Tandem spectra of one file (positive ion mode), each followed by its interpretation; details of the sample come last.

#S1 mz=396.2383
83.0494;851 (C5H7O+)
93.0699;206 (C7H9+)
95.0492;485 (C6H7O+)
95.0857;301 (C7H11+)
107.0858;186 (C8H11+)
121.1014;354 (C9H13+)
123.0806;223 (C8H11O+)
137.0961;193 (C9H13O+)
139.1119;378 (C9H15O+)
155.1068;232 (C9H15O2+)
165.0912;1000 (C10H13O2+)
179.1432;245 (C12H19O+)
315.1958;290 (C20H27O3+)
333.2060;198 (C20H29O4+)
361.2014;432 (C21H29O5+)
378.2279;249 (C21H32NO5+)
379.2150;275
396.2369;224 (precursor)
Interpretation: The ion is C21H34NO6+. (p = 1.00). It comes off at 8.7 min.

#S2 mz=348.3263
91.0543;340 (C7H7+)
95.0854;11
119.0856;38 (C9H11+)
160.1121;49 (C11H14N+)
174.1275;13
175.1358;42 (C12H17N+•)
238.2530;17 (C16H32N+)
240.2686;45 (C16H34N+)
245.1176;9
256.2636;187 (C16H34NO+)
271.1702;10
285.1854;18
299.1651;17
303.1601;26
313.1807;40
331.1542;15
331.1910;51
348.3270;1000 (precursor)
Interpretation: The ion is C23H42NO+. Likely class: Benzene and substituted derivatives. (p = 1.00). It comes off at 8.7 min.

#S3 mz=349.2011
91.0543;154 (C7H7+)
92.0579;54
95.0857;173 (C7H11+)
97.0649;210 (C6H9O+)
107.0856;75 (C8H11+)
109.1013;60 (C8H13+)
113.0962;474 (C7H13O+)
119.0857;69 (C9H11+)
135.0802;53 (C9H11O+)
137.0961;56 (C9H13O+)
155.1068;1000 (C9H15O2+)
159.1172;69 (C12H15+)
257.2671;79
271.1695;69 (C18H23O2+)
285.1853;143 (C19H25O2+)
313.1796;137 (C20H25O3+)
331.1905;223 (C20H27O4+)
349.2034;221 (precursor)
Interpretation: The ion is C20H29O5+. (p = 1.00). It comes off at 8.7 min.

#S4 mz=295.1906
83.0859;264 (C6H11+)
101.0235;370 (C4H5O3+)
133.1013;290 (C10H13+)
137.0599;589 (C8H9O2+)
165.0549;412 (C9H9O3+)
172.1415;289
175.1120;358 (C12H15O+)
179.1068;436 (C11H15O2+)
183.0657;305 (C9H11O4+)
193.1225;1000 (C12H17O2+)
217.1226;469 (C14H17O2+)
219.1384;333 (C14H19O2+)
221.1176;665 (C13H17O3+)
239.1280;442 (C13H19O4+)
245.1175;785
249.1854;275 (C16H25O2+)
267.1958;693 (C16H27O3+)
277.1800;293 (C17H25O3+)
Interpretation: The ion is C17H27O4+. (p = 0.99). It comes off at 8.7 min.

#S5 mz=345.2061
105.0700;111 (C8H9+)
119.0857;42 (C9H11+)
121.1012;60 (C9H13+)
123.0806;47 (C8H11O+)
133.0648;78 (C9H9O+)
133.1013;42 (C10H13+)
137.0962;90 (C9H13O+)
161.0963;50 (C11H13O+)
165.0912;1000 (C10H13O2+)
211.1120;44 (C15H15O+)
215.1069;52 (C14H15O2+)
253.1587;44 (C18H21O+)
257.1173;62 (C16H17O3+)
295.1693;45 (C20H23O2+)
309.1848;52 (C21H25O2+)
313.1794;61 (C20H25O3+)
327.1956;69 (C21H27O3+)
345.2062;843 (precursor)
Interpretation: The ion is C21H29O4+. (p = 1.00). It comes off at 8.8 min.

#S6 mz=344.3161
81.0702;72 (C6H9+)
85.0286;1000 (C4H5O2+)
95.0855;91 (C7H11+)
97.0647;101 (C6H9O+)
107.0855;73 (C8H11+)
109.1014;88 (C8H13+)
195.1380;74
241.2350;133
253.1074;93
263.2011;77
282.2784;94 (C18H36NO+)
285.2066;109
291.1963;92
296.2943;114 (C19H38NO+)
308.2949;176 (C20H38NO+)
309.1754;123
326.3058;343 (C20H40NO2+)
344.3165;393 (precursor)
Interpretation: The ion is C20H42NO3+. (p = 0.99). It comes off at 8.8 min.

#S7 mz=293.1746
95.0856;259 (C7H11+)
107.0855;406 (C8H11+)
109.0650;300 (C7H9O+)
109.1015;274 (C8H13+)
121.1013;361 (C9H13+)
123.0805;281 (C8H11O+)
145.1014;303 (C11H13+)
153.0547;320 (C8H9O3+)
159.1168;301 (C12H15+)
173.1324;273 (C13H17+)
215.1432;526 (C15H19O+)
233.1539;278 (C15H21O2+)
247.1699;522 (C16H23O2+)
257.1542;285 (C17H21O2+)
261.1485;353 (C16H21O3+)
275.1643;883 (C17H23O3+)
275.2003;297
293.1741;1000 (precursor)
Interpretation: The ion is C17H25O4+. (p = 0.99). It comes off at 8.8 min.

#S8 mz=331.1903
107.0857;144 (C8H11+)
109.1013;251 (C8H13+)
111.1169;327 (C8H15+)
151.0756;126 (C9H11O2+)
157.1009;83 (C12H13+)
159.0807;232 (C11H11O+)
171.1166;85 (C13H15+)
185.0960;148 (C13H13O+)
203.0705;119 (C12H11O3+)
211.1125;88 (C15H15O+)
225.1638;109 (C17H21+)
229.1224;127 (C15H17O2+)
267.1740;91 (C19H23O+)
269.1902;128 (C19H25O+)
285.1849;108 (C19H25O2+)
295.1671;94
313.1795;366 (C20H25O3+)
331.1896;1000 (precursor)
Interpretation: The ion is C20H27O4+. (p = 1.00). It comes off at 8.9 min.

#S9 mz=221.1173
81.0701;36
95.0493;33
99.0078;49 (C4H3O3+)
105.0698;27
109.0650;25
119.0492;46 (C8H7O+)
119.0857;25
123.0441;35
123.1169;23
133.1012;25
137.0599;61 (C8H9O2+)
147.1171;27
148.0519;25
161.0963;34
165.0548;1000 (C9H9O3+)
175.1117;43 (C12H15O+)
203.1068;187 (C13H15O2+)
221.1176;84 (precursor)
Interpretation: The ion is C13H17O3+. (p = 1.00). It comes off at 8.9 min.

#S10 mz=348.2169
91.0544;186 (C7H7+)
109.1013;132 (C8H13+)
111.1169;165 (C8H15+)
119.0856;164 (C9H11+)
159.0807;132 (C11H11O+)
165.0911;71 (C10H13O2+)
185.0962;72 (C13H13O+)
203.0700;77 (C12H11O3+)
225.0437;218
251.0230;173
256.2639;161
269.0332;132
269.1902;93 (C19H25O+)
285.1848;90 (C19H25O2+)
307.0493;290
313.1794;208 (C20H25O3+)
325.0602;111
331.1906;1000 (C20H27O4+)
Interpretation: C20H30NO4+; most likely C20H26O4 as [M+NH4]+. No structure assigned. (p = 0.93). It comes off at 8.9 min.

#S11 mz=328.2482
81.0701;46
93.0700;28
95.0855;74
97.0649;30
98.0602;29
99.0806;57
107.0858;34 (C8H11+)
109.1013;28
123.0805;52 (C8H11O+)
140.1069;248 (C8H14NO+)
141.0914;39
158.1178;1000 (C8H16NO2+)
176.1284;453 (C8H18NO3+)
265.1806;108
293.1754;45
310.2383;157 (C18H32NO3+)
310.3109;44
328.2491;361 (precursor)
Interpretation: Level 3: C18H33NO4 | [M+H]+ | CC(C)CC1NC(=O)CCCCCCCC(C)OC(=O)CC1O or isomer. It comes off at 8.9 min.

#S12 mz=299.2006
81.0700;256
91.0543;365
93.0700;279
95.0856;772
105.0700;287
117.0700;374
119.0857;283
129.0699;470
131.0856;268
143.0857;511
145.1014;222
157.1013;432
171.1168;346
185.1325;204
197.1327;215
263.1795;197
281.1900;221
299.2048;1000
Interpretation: No confident match or formula. It comes off at 8.9 min.

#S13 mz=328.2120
107.0855;94 (C8H11+)
149.0962;358 (C10H13O+)
161.1326;55 (C12H17+)
187.1481;68 (C14H19+)
191.1067;135
199.1481;68 (C15H19+)
201.1638;231 (C15H21+)
215.1433;113 (C15H19O+)
219.1017;125
229.1589;613 (C16H21O+)
231.1745;72 (C16H23O+)
233.1172;77 (C14H17O3+)
247.1694;382 (C16H23O2+)
257.1537;275 (C17H21O2+)
265.1800;103 (C16H25O3+)
275.1643;1000 (C17H23O3+)
293.1749;711 (C17H25O4+)
311.1854;374 (C17H27O5+)
Interpretation: C17H30NO5+; most likely C17H26O5 as [M+NH4]+. No structure assigned. (p = 1.00). It comes off at 8.9 min.

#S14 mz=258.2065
81.0701;85 (C6H9+)
83.0857;56 (C6H11+)
93.0700;30
95.0856;72 (C7H11+)
97.0649;24
97.1013;47 (C7H13+)
107.0856;71 (C8H11+)
111.0805;26
121.1013;59 (C9H13+)
131.0856;22
163.1483;201 (C12H19+)
173.1326;73 (C13H17+)
180.1748;221 (C12H22N+)
181.1588;91 (C12H21O+)
198.1853;37
208.1697;119 (C13H22NO+)
226.1804;1000 (C13H24NO2+)
258.2065;27 (precursor)
Interpretation: The ion is C14H28NO3+. Likely class: Fatty Acyls. (p = 1.00). It comes off at 8.9 min.

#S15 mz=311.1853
95.0857;124 (C7H11+)
107.0856;213 (C8H11+)
121.1013;154 (C9H13+)
149.0963;677 (C10H13O+)
159.1168;173 (C12H15+)
187.1482;194 (C14H19+)
191.1068;239 (C12H15O2+)
199.1480;139
201.1638;474
215.1432;214 (C15H19O+)
219.1016;161
229.1591;924 (C16H21O+)
233.1173;149 (C14H17O3+)
247.1697;547 (C16H23O2+)
257.1538;350 (C17H21O2+)
265.1799;192
275.1644;1000 (C17H23O3+)
293.1758;276 (C17H25O4+)
Interpretation: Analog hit: 5,8-Dihydroxy-3,5,8-trimethyl-4a,5,6,7,7a,8,9,9a-octahydroazuleno[6,5-b]furan-2(4H)-one | CC1=C2CC3C(CCC3(C)O)C(C)(O)CC2OC1=O | [M+H]+ | delta +44.0262 | +C2H4O. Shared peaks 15, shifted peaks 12. That gives C17H26O5 ([M+H]+). The formula is firmer than the structure. May be an in-source fragment of S13. It comes off at 9.0 min.

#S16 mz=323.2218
81.0701;274 (C6H9+)
91.0543;378 (C7H7+)
93.0700;318 (C7H9+)
95.0856;220 (C7H11+)
105.0700;335 (C8H9+)
107.0856;274 (C8H11+)
119.0857;395 (C9H11+)
121.1013;590 (C9H13+)
131.0856;330 (C10H11+)
133.1013;1000 (C10H13+)
135.1169;404 (C10H15+)
145.1013;319 (C11H13+)
147.1169;672 (C11H15+)
171.1169;315 (C13H15+)
203.1796;232 (C15H23+)
213.1639;861 (C16H21+)
231.1746;860 (C16H23O+)
323.2218;596 (precursor)
Interpretation: The ion is C19H31O4+. (p = 1.00). It comes off at 9.0 min.

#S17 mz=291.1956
95.0855;37
107.0855;48 (C8H11+)
119.0856;38
133.1012;80 (C10H13+)
161.1325;40
171.1169;70 (C13H15+)
175.1119;141 (C12H15O+)
203.1431;95 (C14H19O+)
211.1483;68 (C16H19+)
213.1637;98 (C16H21+)
215.1432;53 (C15H19O+)
227.1796;38
229.1590;138 (C16H21O+)
231.1396;63
231.1744;298 (C16H23O+)
255.1744;148 (C18H23O+)
273.1851;1000 (C18H25O2+)
291.1954;411 (precursor)
Interpretation: C18H27O3+; most likely C18H26O3 as [M+H]+. No structure assigned. (p = 0.97). It comes off at 9.0 min.

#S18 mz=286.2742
86.0602;48 (C4H8NO+)
100.0758;135 (C5H10NO+)
251.2007;22
268.2638;1000 (C17H34NO+)
286.2745;306 (precursor)
Interpretation: C17H36NO2+; most likely C17H35NO2 as [M+H]+. No structure assigned. (p = 0.89). It comes off at 9.0 min.

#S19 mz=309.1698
133.1013;24
161.0962;39 (C11H13O+)
165.0913;21
189.0913;30
191.1067;33 (C12H15O2+)
199.1483;25
203.1068;28
207.1017;63 (C12H15O3+)
217.1588;29
225.1120;33 (C12H17O4+)
231.1383;49 (C15H19O2+)
235.0964;33 (C13H15O4+)
245.1538;95 (C16H21O2+)
247.1694;20
249.1124;108 (C14H17O4+)
273.1488;26
291.1593;792 (C17H23O4+)
309.1699;1000 (precursor)
Interpretation: C17H25O5+; most likely C17H24O5 as [M+H]+. No structure assigned. (p = 0.99). It comes off at 9.1 min.

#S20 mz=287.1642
83.0493;207 (C5H7O+)
119.0852;105 (C9H11+)
121.1012;94 (C9H13+)
133.1015;101 (C10H13+)
145.1013;102 (C11H13+)
149.0599;341 (C9H9O2+)
157.1015;115 (C12H13+)
171.1169;88 (C13H15+)
199.1485;91 (C15H19+)
203.1073;101 (C13H15O2+)
223.1485;85 (C17H19+)
227.1439;165 (C16H19O+)
229.1230;125 (C15H17O2+)
241.1595;151 (C17H21O+)
245.1542;176 (C16H21O2+)
269.1547;499 (C18H21O2+)
269.2672;87
287.1642;1000 (precursor)
Interpretation: The ion is C18H23O3+. (p = 1.00). It comes off at 9.1 min.

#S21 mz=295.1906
81.0701;100 (C6H9+)
95.0856;51 (C7H11+)
107.0855;47 (C8H11+)
119.0857;45 (C9H11+)
121.1014;46 (C9H13+)
133.1013;88 (C10H13+)
137.0600;49 (C8H9O2+)
147.1170;47 (C11H15+)
149.0235;1000 (C8H5O3+)
161.0963;49 (C11H13O+)
175.1122;60 (C12H15O+)
179.1069;55 (C11H15O2+)
188.0702;52
221.1174;136 (C13H17O3+)
249.1854;59 (C16H25O2+)
259.1687;52 (C17H23O2+)
277.1800;218 (C17H25O3+)
295.1906;136 (precursor)
Interpretation: The ion is C17H27O4+. (p = 1.00). It comes off at 9.1 min.

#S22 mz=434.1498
81.0701;465 (C6H9+)
109.0649;1000 (C7H9O+)
126.0914;926 (C7H12NO+)
133.1012;238 (C10H13+)
143.0856;332 (C11H11+)
159.0806;206 (C11H11O+)
161.0962;273 (C11H13O+)
166.0864;226 (C9H12NO2+)
179.0622;138 (C11H12Cl+)
184.0970;117 (C9H14NO3+)
195.0573;289 (C11H12ClO+)
197.0730;178 (C11H14ClO+)
223.0522;177 (C12H12ClO2+)
269.1536;163 (C18H21O2+)
305.1300;248 (C18H22ClO2+)
380.1630;135 (C20H27ClNO4+)
416.1392;551 (C20H28Cl2NO4+)
434.1521;143 (precursor)
Interpretation: C20H30Cl2NO5+; most likely C20H29Cl2NO5 as [M+H]+. No structure assigned. (p = 0.90). It comes off at 9.1 min.

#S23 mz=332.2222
81.0702;138 (C6H9+)
91.0544;138 (C7H7+)
95.0855;174 (C7H11+)
109.0651;130 (C7H9O+)
109.1011;137 (C8H13+)
117.0698;168 (C9H9+)
120.0809;379 (C8H10N+)
129.0699;127 (C10H9+)
131.0856;229 (C10H11+)
145.1013;107 (C11H13+)
157.1012;126 (C12H13+)
162.0912;169 (C10H12NO+)
171.1170;186 (C13H15+)
237.1639;158 (C18H21+)
244.2060;1000 (C17H26N+)
286.2165;535 (C19H28NO+)
314.2124;199 (C20H28NO2+)
315.1588;189
Interpretation: The ion is C20H30NO3+. (p = 1.00). It comes off at 9.1 min.

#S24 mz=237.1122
95.0857;113 (C7H11+)
107.0856;116 (C8H11+)
109.1013;130 (C8H13+)
111.0443;167 (C6H7O2+)
119.0856;100 (C9H11+)
121.1011;126 (C9H13+)
137.0962;101 (C9H13O+)
153.0547;188 (C8H9O3+)
159.1171;166 (C12H15+)
161.1328;98
163.1121;87 (C11H15O+)
177.1274;106
181.1223;108 (C11H17O2+)
191.1065;172 (C12H15O2+)
201.1637;109
209.1173;1000 (C12H17O3+)
219.1744;151
237.1100;171 (precursor)
Interpretation: The ion is C13H17O4+. (p = 0.99). It comes off at 9.2 min.

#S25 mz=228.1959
81.0700;414 (C6H9+)
83.0856;342 (C6H11+)
93.0699;132 (C7H9+)
95.0855;1000 (C7H11+)
97.0648;88 (C6H9O+)
97.1011;267 (C7H13+)
107.0855;81 (C8H11+)
109.1012;632 (C8H13+)
111.0804;103 (C7H11O+)
119.0855;200 (C9H11+)
133.1011;233 (C10H13+)
137.0960;86
147.1168;136 (C11H15+)
151.1481;105 (C11H19+)
175.1481;673 (C13H19+)
193.1586;267 (C13H21O+)
211.1694;86 (C13H23O2+)
228.1958;116 (precursor)
Interpretation: The ion is C13H26NO2+. Likely class: Fatty Acyls. (p = 1.00). It comes off at 9.2 min.

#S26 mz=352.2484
91.0544;243 (C7H7+)
97.0649;155 (C6H9O+)
105.0700;225 (C8H9+)
117.0700;216 (C9H9+)
119.0857;372 (C9H11+)
131.0857;217 (C10H11+)
143.0857;241 (C11H11+)
145.1013;553 (C11H13+)
157.1013;187 (C12H13+)
159.1169;260 (C12H15+)
169.1013;490 (C13H13+)
183.1169;248 (C14H15+)
185.1326;246 (C14H17+)
187.1118;556 (C13H15O+)
205.1225;1000 (C13H17O2+)
229.1227;150
299.2003;309 (C20H27O2+)
317.2111;161 (C20H29O3+)
Interpretation: C20H34NO4+; most likely C20H30O4 as [M+NH4]+. No structure assigned. (p = 0.99). It comes off at 9.2 min.

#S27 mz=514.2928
86.0965;237 (C5H12N+)
104.1070;917 (C5H14NO+)
124.9998;104 (C2H6O4P+)
184.0733;1000 (C5H15NO4P+)
496.2825;70 (C26H43NO6P+)
514.2928;124 (precursor)
Interpretation: Fragments are those of a lysophosphatidylcholine. Mass fits LPC 18:5, C26H44NO7P, as [M+H]+. The chain is known only by its carbons and double bonds. It comes off at 9.2 min.

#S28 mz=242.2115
81.0701;117 (C6H9+)
83.0857;67 (C6H11+)
93.0700;68 (C7H9+)
95.0856;216 (C7H11+)
97.1012;36 (C7H13+)
105.0700;32 (C8H9+)
107.0855;45 (C8H11+)
109.1013;139 (C8H13+)
111.0805;32 (C7H11O+)
119.0857;49 (C9H11+)
133.1013;72 (C10H13+)
147.1169;39 (C11H15+)
175.1482;114 (C13H19+)
192.1737;27
193.1588;46 (C13H21O+)
210.1853;260 (C13H24NO+)
225.1853;99 (C14H25O2+)
242.2117;1000 (precursor)
Interpretation: The ion is C14H28NO2+. (p = 1.00). It comes off at 9.2 min.

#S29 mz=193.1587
79.0544;125 (C6H7+)
81.0701;235 (C6H9+)
91.0544;185 (C7H7+)
93.0701;241 (C7H9+)
95.0857;429 (C7H11+)
105.0700;250 (C8H9+)
107.0855;291 (C8H11+)
109.1015;274 (C8H13+)
119.0857;398 (C9H11+)
121.1013;142 (C9H13+)
133.1013;514 (C10H13+)
135.1171;261 (C10H15+)
147.1169;370 (C11H15+)
149.1327;169 (C11H17+)
175.1119;145
175.1483;939 (C13H19+)
178.0774;229
193.1587;1000 (precursor)
Interpretation: The ion is C13H21O+. May be an in-source fragment. (p = 1.00) Co-elutes with S25, which gives this ion as a fragment: possibly formed in the source. It comes off at 9.2 min.

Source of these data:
Source given for the study: Ocean Environmental Samples
Acquired on: Q Exactive
Method: Q Exactive LC-MS
Project: 220420 PlumesBlooms EnvMetabOrbi
